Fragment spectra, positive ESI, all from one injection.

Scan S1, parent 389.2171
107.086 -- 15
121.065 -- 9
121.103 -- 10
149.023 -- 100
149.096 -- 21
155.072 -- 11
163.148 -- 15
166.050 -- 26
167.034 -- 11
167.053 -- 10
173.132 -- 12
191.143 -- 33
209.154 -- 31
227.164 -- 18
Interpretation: Ion C19H33O8+, likely [M+H]+ of C19H32O8; structure open. Retention time: 2.3 min.
Annotated peaks: m/z 107.086 C8H11+; m/z 121.065 C8H9O+; m/z 149.023 C8H5O3+; m/z 149.096 C10H13O+; m/z 163.148 C12H19+; m/z 167.034 C8H7O4+; m/z 173.132 C13H17+; m/z 191.143 C13H19O+; m/z 209.154 C13H21O2+; m/z 227.164 C13H23O3+

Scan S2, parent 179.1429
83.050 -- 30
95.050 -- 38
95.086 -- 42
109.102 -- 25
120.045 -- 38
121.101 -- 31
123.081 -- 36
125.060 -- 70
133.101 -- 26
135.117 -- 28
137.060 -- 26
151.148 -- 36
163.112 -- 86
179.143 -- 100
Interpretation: Composition C12H19O+; not identified further. Retention time: 2.3 min.
Annotated peaks: m/z 83.050 C5H7O+ (C7H12 lost); m/z 95.050 C6H7O+ (C6H12 lost); m/z 95.086 C7H11+ (C5H8O lost); m/z 109.102 C8H13+ (C4H6O lost); m/z 123.081 C8H11O+ (C4H8 lost); m/z 133.101 C10H13+ (C2H6O lost); m/z 135.117 C10H15+ (C2H4O lost); m/z 151.148 C11H19+ (CO lost); m/z 163.112 C11H15O+ (CH4 lost); m/z 179.143 C12H19O+ (precursor)
Structure candidates for C12H18O [M+H]+, most likely first: 3-(6,6-dimethyl-2-bicyclo[3.1.1]hept-2-enyl)propanal, CC1(C)C2CC=C(CCC=O)C1C2: 6%; 2-(2-methyl-5-prop-1-en-2-ylcyclohex-2-en-1-yl)acetaldehyde, C=C(C)C1CC=C(C)C(CC=O)C1: 4%; 11,12,13-tris-nor-Eremofil-1(10)-en-7-one, CC1CCC=C2CCC(=O)CC21C: 4%; not listed: 86%

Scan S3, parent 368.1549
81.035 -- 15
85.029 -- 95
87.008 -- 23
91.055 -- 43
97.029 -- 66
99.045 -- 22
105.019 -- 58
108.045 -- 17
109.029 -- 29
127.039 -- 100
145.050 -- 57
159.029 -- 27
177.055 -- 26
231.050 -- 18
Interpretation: Ion C14H26NO10+, likely [M+NH4]+ of C14H22O10; structure open. Retention time: 2.4 min.
Annotated peaks: m/z 85.029 C4H5O2+; m/z 87.008 C3H3O3+; m/z 91.055 C7H7+; m/z 97.029 C5H5O2+; m/z 99.045 C5H7O2+; m/z 105.019 C3H5O4+; m/z 109.029 C6H5O2+; m/z 127.039 C6H7O3+; m/z 145.050 C6H9O4+; m/z 159.029 C6H7O5+; m/z 177.055 C10H9O3+

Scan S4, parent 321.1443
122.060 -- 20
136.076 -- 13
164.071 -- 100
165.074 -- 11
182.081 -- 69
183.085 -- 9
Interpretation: Composition C16H21N2O5+; not identified further. Retention time: 2.4 min.
Annotated peaks: m/z 122.060 C7H8NO+; m/z 136.076 C8H10NO+; m/z 164.071 C9H10NO2+; m/z 182.081 C9H12NO3+

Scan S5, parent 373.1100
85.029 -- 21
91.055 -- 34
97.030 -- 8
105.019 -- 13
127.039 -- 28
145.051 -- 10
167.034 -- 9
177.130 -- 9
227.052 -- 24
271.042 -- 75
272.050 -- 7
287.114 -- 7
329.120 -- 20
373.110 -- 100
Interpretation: Ion C14H22NaO10+, likely [M+Na]+ of C14H22O10; structure open. Another ion of the same compound would help confirm this. Retention time: 2.4 min.
Annotated peaks: m/z 85.029 C4H5O2+; m/z 91.055 C7H7+; m/z 105.019 C3H5O4+; m/z 127.039 C6H7O3+; m/z 167.034 C8H7O4+; m/z 227.052 C8H12NaO6+; m/z 271.042 C9H12NaO8+; m/z 287.114 C13H19O7+ (CH3NaO3 lost); m/z 373.110 C14H22NaO10+ (precursor)

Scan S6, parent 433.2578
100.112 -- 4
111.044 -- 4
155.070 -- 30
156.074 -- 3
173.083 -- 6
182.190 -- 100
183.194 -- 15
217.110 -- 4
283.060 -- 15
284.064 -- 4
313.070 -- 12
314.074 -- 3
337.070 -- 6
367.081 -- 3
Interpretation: Not annotated. Retention time: 2.5 min.

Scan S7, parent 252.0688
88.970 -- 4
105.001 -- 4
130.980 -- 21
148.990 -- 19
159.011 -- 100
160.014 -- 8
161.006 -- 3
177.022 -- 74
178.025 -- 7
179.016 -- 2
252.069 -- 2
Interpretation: Unknown. Retention time: 2.6 min.

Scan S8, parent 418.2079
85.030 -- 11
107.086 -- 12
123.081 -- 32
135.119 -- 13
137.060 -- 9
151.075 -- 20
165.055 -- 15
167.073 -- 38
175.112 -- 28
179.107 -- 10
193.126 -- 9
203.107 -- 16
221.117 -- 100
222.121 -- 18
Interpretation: Composition C19H32NO9+; not identified further. Retention time: 2.6 min.
Annotated peaks: m/z 107.086 C8H11+; m/z 123.081 C8H11O+; m/z 137.060 C8H9O2+; m/z 151.075 C9H11O2+; m/z 165.055 C9H9O3+; m/z 167.073 C12H9N+•; m/z 175.112 C12H15O+; m/z 179.107 C11H15O2+; m/z 203.107 C13H15O2+; m/z 221.117 C13H17O3+

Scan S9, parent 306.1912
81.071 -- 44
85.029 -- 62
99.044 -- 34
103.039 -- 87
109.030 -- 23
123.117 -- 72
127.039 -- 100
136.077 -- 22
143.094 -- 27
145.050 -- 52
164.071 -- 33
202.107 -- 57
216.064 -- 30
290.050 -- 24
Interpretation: Composition C14H28NO6+; not identified further. Retention time: 2.7 min.
Annotated peaks: m/z 81.071 C6H9+; m/z 85.029 C4H5O2+; m/z 99.044 C5H7O2+; m/z 103.039 C4H7O3+; m/z 127.039 C6H7O3+; m/z 145.050 C6H9O4+; m/z 164.071 C9H10NO2+; m/z 202.107 C9H16NO4+

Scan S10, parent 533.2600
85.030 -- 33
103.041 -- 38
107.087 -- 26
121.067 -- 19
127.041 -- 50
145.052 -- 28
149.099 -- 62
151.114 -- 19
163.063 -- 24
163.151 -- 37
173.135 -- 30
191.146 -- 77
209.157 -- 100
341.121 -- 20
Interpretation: Not annotated. Retention time: 2.7 min.

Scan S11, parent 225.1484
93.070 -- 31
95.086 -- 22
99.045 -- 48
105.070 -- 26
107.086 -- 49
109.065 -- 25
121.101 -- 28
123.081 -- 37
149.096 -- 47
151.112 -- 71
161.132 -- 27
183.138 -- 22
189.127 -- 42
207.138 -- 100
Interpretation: Ion C13H21O3+, likely [M+H]+ of C13H20O3; structure open. Retention time: 2.7 min.
Annotated peaks: m/z 93.070 C7H9+; m/z 95.086 C7H11+; m/z 99.045 C5H7O2+; m/z 105.070 C8H9+; m/z 107.086 C8H11+; m/z 109.065 C7H9O+; m/z 123.081 C8H11O+; m/z 149.096 C10H13O+ (C3H8O2 lost); m/z 151.112 C10H15O+ (C3H6O2 lost); m/z 161.132 C12H17+ (CH2O2 + H2O lost); m/z 183.138 C11H19O2+ (C2H2O lost); m/z 189.127 C13H17O+ (2 H2O lost); m/z 207.138 C13H19O2+ (H2O lost)

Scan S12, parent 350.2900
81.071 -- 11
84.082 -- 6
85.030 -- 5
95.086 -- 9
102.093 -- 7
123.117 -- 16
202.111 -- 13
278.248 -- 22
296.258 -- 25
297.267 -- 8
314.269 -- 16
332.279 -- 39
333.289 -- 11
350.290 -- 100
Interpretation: Ion C18H40NO5+, likely [M+H]+ of C18H39NO5; structure open. Retention time: 2.7 min.
Annotated peaks: m/z 85.030 C4H5O2+; m/z 95.086 C7H11+; m/z 278.248 C18H32NO+ (H8O4 lost); m/z 296.258 C18H34NO2+ (3 H2O lost); m/z 314.269 C18H36NO3+ (2 H2O lost); m/z 332.279 C18H38NO4+ (H2O lost); m/z 350.290 C18H40NO5+ (precursor)

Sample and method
Organism: Zea mays
MS platform: Q-Exactive
Health: healthy
Method: Q-Exactive LC-MS/MS
Study: 3D-Maize I
